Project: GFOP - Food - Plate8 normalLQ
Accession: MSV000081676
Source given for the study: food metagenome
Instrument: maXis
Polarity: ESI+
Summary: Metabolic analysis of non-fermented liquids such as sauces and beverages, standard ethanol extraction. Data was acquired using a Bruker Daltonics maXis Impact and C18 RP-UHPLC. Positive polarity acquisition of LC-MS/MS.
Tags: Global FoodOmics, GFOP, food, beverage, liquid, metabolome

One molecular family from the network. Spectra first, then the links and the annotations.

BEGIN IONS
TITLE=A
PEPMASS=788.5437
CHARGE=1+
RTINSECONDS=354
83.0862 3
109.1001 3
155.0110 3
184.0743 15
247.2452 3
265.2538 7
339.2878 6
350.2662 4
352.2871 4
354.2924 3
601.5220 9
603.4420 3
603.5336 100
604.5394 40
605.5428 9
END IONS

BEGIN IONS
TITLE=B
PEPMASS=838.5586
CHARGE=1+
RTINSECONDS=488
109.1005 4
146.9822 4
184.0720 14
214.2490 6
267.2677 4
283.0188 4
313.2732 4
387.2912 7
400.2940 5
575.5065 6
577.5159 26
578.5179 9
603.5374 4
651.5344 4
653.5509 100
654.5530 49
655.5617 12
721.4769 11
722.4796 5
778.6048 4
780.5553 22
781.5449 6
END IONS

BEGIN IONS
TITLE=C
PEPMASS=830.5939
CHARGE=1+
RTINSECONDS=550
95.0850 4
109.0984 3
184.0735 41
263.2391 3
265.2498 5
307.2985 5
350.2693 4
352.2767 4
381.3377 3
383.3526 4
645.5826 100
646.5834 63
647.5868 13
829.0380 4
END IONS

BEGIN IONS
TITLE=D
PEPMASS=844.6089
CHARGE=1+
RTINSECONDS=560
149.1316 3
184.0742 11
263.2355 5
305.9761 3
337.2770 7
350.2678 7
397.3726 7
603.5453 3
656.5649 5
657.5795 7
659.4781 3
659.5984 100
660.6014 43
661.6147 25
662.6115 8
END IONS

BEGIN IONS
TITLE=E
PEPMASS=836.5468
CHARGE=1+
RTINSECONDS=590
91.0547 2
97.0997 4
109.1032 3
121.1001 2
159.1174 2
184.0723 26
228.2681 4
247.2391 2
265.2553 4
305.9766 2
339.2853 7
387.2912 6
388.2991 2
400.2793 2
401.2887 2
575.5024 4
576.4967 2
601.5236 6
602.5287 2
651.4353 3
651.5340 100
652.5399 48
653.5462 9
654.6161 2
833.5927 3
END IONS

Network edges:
E = A +C4 (48.0031)
B = E +H2 (2.0118)
C = A +C3H6 (42.0502)
D = A +C4H8 (56.0652)

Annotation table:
E: PS 40:6, C46H78NO10P, [M+H]+; phosphatidylserine by its class-specific fragments.
A: phosphatidylserine; PS 36:2; C42H78NO10P; [M+H]+.
B: C46H81NO10P+; most likely C46H80NO10P as [M+H]+. No structure assigned. Likely class: Glycerophospholipids.
C: Lipid: PS 39:2 (C45H84NO10P, [M+H]+).
D: PS 40:2, C46H86NO10P, [M+H]+; phosphatidylserine by its class-specific fragments. Sum composition; the individual chains are not resolved.
